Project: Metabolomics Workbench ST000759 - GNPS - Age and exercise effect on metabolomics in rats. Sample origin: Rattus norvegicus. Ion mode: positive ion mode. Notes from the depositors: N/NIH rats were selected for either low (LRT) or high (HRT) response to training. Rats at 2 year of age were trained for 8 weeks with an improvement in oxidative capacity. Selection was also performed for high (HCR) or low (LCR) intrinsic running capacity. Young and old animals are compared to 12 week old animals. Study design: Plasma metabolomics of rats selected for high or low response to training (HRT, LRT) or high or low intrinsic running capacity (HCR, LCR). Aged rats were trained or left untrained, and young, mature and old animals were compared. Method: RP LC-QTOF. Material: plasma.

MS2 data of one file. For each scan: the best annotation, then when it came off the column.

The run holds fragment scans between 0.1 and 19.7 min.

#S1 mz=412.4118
88.1129 (1.000) [C5H14N+]
412.4091 (0.328)
100.1129 (0.112) [C6H14N+]
88.0760 (0.045) [C4H10NO+]
395.3857 (0.037)
325.2925 (0.035)
311.1422 (0.031)
#S2 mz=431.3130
431.3138 (1.000) [C27H43O4+ precursor]
395.2923 (0.254) [C27H39O2+ loss of 2 H2O]
413.3023 (0.137) [C27H41O3+ loss of H2O]
377.2835 (0.078) [C27H37O+ loss of 3 H2O]
367.2990 (0.049) [C26H39O+ loss of CH2O2 + H2O]
177.1279 (0.043) [C12H17O+]
269.1891 (0.033) [C19H25O+]
229.1536 (0.022)
414.1651 (0.019)
349.2823 (0.018)
163.1101 (0.017)
367.2841 (0.017)
253.1993 (0.017)
297.2228 (0.016) [C21H29O+]
149.0928 (0.015)
175.1106 (0.015) [C12H15O+]
243.1720 (0.015)
189.1331 (0.015)
317.2427 (0.015)
147.1165 (0.014) [C11H15+]
295.2058 (0.014)
219.1742 (0.014)
133.1040 (0.014)
131.0826 (0.013)
197.1277 (0.013)
297.1240 (0.012)
159.1143 (0.012)
277.2149 (0.012)
#S3 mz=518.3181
518.3180 (1.000) [C24H50NNaO7P+ precursor]
459.2454 (0.443) [C21H41NaO7P+ loss of C3H9N]
313.2721 (0.110) [C19H37O3+]
146.9811 (0.068) [C2H5NaO4P+]
104.1072 (0.024) [C5H14NO+]
#S4 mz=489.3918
489.3939 (1.000) [C31H53O4+ precursor]
429.3707 (0.673) [C29H49O2+ loss of C2H4O2]
177.0888 (0.148)
131.0858 (0.059) [C10H11+]
191.1418 (0.053) [C13H19O+]
165.0903 (0.043) [C10H13O2+]
373.3088 (0.042) [C25H41O2+]
317.1011 (0.041)
345.2679 (0.037)
205.1227 (0.035) [C13H17O2+]
401.3477 (0.033)
145.0983 (0.032)
137.0947 (0.030)
317.2850 (0.026)
472.3361 (0.024)
205.1624 (0.022)
151.0733 (0.022)
149.0935 (0.022)
#S5 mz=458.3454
458.3449 (1.000) [C25H48NO6+ precursor]
441.3181 (0.750) [C25H45O6+ loss of NH3]
315.1790 (0.369) [C16H27O6+]
133.0842 (0.062)
165.0897 (0.061) [C10H13O2+]
121.0646 (0.060) [C8H9O+]
291.2286 (0.052)
247.2056 (0.040) [C17H27O+]
209.1162 (0.035) [C12H17O3+]
89.0618 (0.030)
400.3568 (0.027)
88.1128 (0.026)
#S6 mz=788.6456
184.0724 (1.000) [C5H15NO4P+]
185.0756 (0.531)
186.0772 (0.263)
786.0858 (0.108)
124.9996 (0.059) [C2H6O4P+]
#S7 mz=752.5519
752.5539 (1.000) [C43H79NO7P+ precursor]
361.2726 (0.194) [C23H37O3+]
392.2911 (0.160) [C20H43NO4P+]
611.5351 (0.102) [C41H71O3+]
389.3033 (0.074) [C25H41O3+]
364.2579 (0.024) [C18H39NO4P+]
369.3510 (0.022) [C27H45+]
484.2772 (0.019)
693.5219 (0.011) [C41H74O6P+ loss of C2H5NO]
203.1793 (0.011) [C15H23+]
184.0709 (0.011)
330.2787 (0.007)
369.3331 (0.007)
390.2834 (0.007)
349.2018 (0.006)
135.1176 (0.006)
466.3235 (0.006)
657.2159 (0.006)
#S8 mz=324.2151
324.2154 (1.000) [C18H30NO4+ precursor]
279.1570 (0.614) [C16H23O4+ loss of C2H7N]
149.0221 (0.506) [C8H5O3+]
205.0860 (0.125)
282.1889 (0.070)
307.2471 (0.066)
289.1666 (0.058)
279.0932 (0.038)
201.0425 (0.038)
57.0738 (0.033)
306.1768 (0.026)
181.0580 (0.025)
264.1773 (0.025)
241.1229 (0.023)
238.1558 (0.023)
223.0954 (0.023)
264.1570 (0.022)
307.1716 (0.020)
#S9 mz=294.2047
221.1167 (1.000) [C13H17O3+ loss of C4H11N]
161.0952 (0.433) [C11H13O+]
294.2045 (0.432) [C17H28NO3+ precursor]
203.1058 (0.316)
277.1778 (0.218) [C17H25O3+ loss of NH3]
165.0534 (0.157) [C9H9O3+]
179.1057 (0.096) [C11H15O2+]
175.1111 (0.073) [C12H15O+]
57.0737 (0.032)
#S10 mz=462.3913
444.3806 (1.000) [C29H50NO2+ loss of H2O]
462.3905 (0.833) [C29H52NO3+ precursor]
427.3547 (0.110) [C29H47O2+ loss of H2O + NH3]
166.0854 (0.092) [C9H12NO2+]
203.1070 (0.079) [C13H15O2+]
151.0749 (0.070) [C9H11O2+]
165.0890 (0.062)
178.0844 (0.030)
#S11 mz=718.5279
577.5154 (1.000) [C37H69O4+]
184.0727 (0.126) [C5H15NO4P+]
#S12 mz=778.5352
778.5327 (1.000) [C44H77NO8P+ precursor]
184.0730 (0.192) [C5H15NO4P+]
355.0685 (0.014)
373.0999 (0.014)
357.0694 (0.013)
743.2000 (0.013)
371.0978 (0.011)
431.0894 (0.011)
505.1023 (0.009)
356.0684 (0.009)
447.1122 (0.008)
372.0997 (0.008)
445.1212 (0.008)
341.0178 (0.007)
281.0502 (0.007)
429.0906 (0.007)
282.0513 (0.007)
343.0165 (0.006)
266.9995 (0.006)
#S13 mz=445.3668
445.3655 (1.000) [C29H49O3+ precursor]
307.2976 (0.113) [C21H39O+]
427.3544 (0.108) [C29H47O2+ loss of H2O]
289.2904 (0.090) [C21H37+]
139.0749 (0.087) [C8H11O2+]
417.3690 (0.063)
165.0909 (0.055) [C10H13O2+]
193.0836 (0.049)
97.1010 (0.032) [C7H13+]
163.1490 (0.028) [C12H19+]
191.1747 (0.027)
165.0543 (0.025) [C9H9O3+]
57.0734 (0.025)
81.0710 (0.021)
125.1315 (0.021) [C9H17+]
219.1334 (0.020)
123.1187 (0.020)
149.0953 (0.019) [C10H13O+]
121.1044 (0.019)
111.1163 (0.018) [C8H15+]
151.0754 (0.018) [C9H11O2+]
135.1152 (0.017)
69.0730 (0.017)
137.1302 (0.017)
185.1131 (0.016)
428.3823 (0.016)
217.1288 (0.015)
403.3588 (0.015) [C27H47O2+ loss of C2H2O]
#S14 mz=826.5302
826.5344 (1.000) [C46H78NNaO8P+ precursor]
767.4560 (0.153) [C43H69NaO8P+ loss of C3H9N]
643.4642 (0.132)
184.0723 (0.028)
808.5840 (0.025)
621.4852 (0.013)
436.3421 (0.012)
768.5452 (0.007)
391.2851 (0.006)
#S15 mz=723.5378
723.5377 (1.000) [C39H77N2NaO6P+ precursor]
664.4639 (0.245) [C36H68NNaO6P+ loss of C3H9N]
540.4726 (0.172) [C34H63NNaO2+]
#S16 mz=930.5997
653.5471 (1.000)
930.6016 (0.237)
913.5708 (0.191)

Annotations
S1 (412.4118): Best ion formula, uncertain: C26H54NO2+. Class: Fatty Acyls. Estimated probability 0.73. RT = 4.0 min
S2 (431.3130): [M+H]+ of C27H42O4; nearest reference CC(CCCC(C)C1CCC2C3C(O)CC4=CC(=O)CCC4(C)C3CCC12C)C(=O)O, or a close isomer. RT = 0.7 min
S3 (518.3181): The ion is C24H50NNaO7P+. RT = 1.4 min
S4 (489.3918): The ion is C31H53O4+. Estimated probability 0.98. RT = 5.7 min
S5 (458.3454): C25H48NO6+; most likely C25H44O6 as [M+NH4]+. No structure assigned. Class: Benzene and substituted derivatives. Estimated probability 0.99. RT = 1.4 min.
Structure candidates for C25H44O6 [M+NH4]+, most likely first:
- CCCCCCC(C)(C)c1ccc(OCCOCCOCCOCCOCCO)cc1, p=0.50
- CCCCCCCCCc1ccc(OCCOCCOCCOCCOCCO)cc1, p=0.06
- CCC(C)CCC(CC)c1ccc(OCCOCCOCCOCCOCCO)cc1, p=0.04
- CCCCCC(C)(CC)c1ccc(OCCOCCOCCOCCOCCO)cc1, p=0.04
- other, p=0.36
S6 (788.6456): Level 3: PC O-37:1 | C45H90NO7P | [M+H]+. Sum composition; the individual chains are not resolved. RT = 6.9 min
S7 (752.5519): The ion is C43H79NO7P+. Class: Glycerophospholipids. RT = 7.2 min
S8 (324.2151): The ion is C18H30NO4+. Class: Benzene and substituted derivatives. RT = 1.1 min
S9 (294.2047): The ion is C17H28NO3+. Class: Benzene and substituted derivatives. RT = 0.9 min
S10 (462.3913): Best ion formula, uncertain: C29H52NO3+. Estimated probability 0.67. RT = 4.1 min
S11 (718.5279): The ion is C39H77NO8P+. Class: Glycerophospholipids. Estimated probability 0.99. RT = 6.8 min
S12 (778.5352): Level 3: PC 36:6 | C44H76NO8P | [M+H]+. Sum composition; the individual chains are not resolved. RT = 5.5 min
S13 (445.3668): The ion is C29H49O3+. Estimated probability 0.98. RT = 6.7 min
S14 (826.5302): C46H78NNaO8P+; most likely C46H78NO8P as [M+Na]+. No structure assigned. Class: Glycerophospholipids. Estimated probability 0.99. RT = 5.7 min
S15 (723.5378): C39H77N2NaO6P+; most likely C39H77N2O6P as [M+Na]+. No structure assigned. Class: Sphingolipids. Estimated probability 0.97. RT = 5.3 min
S16 (930.5997): C49H89NO13P+; most likely C49H85O13P as [M+NH4]+. No structure assigned. Estimated probability 1.00. RT = 5.9 min
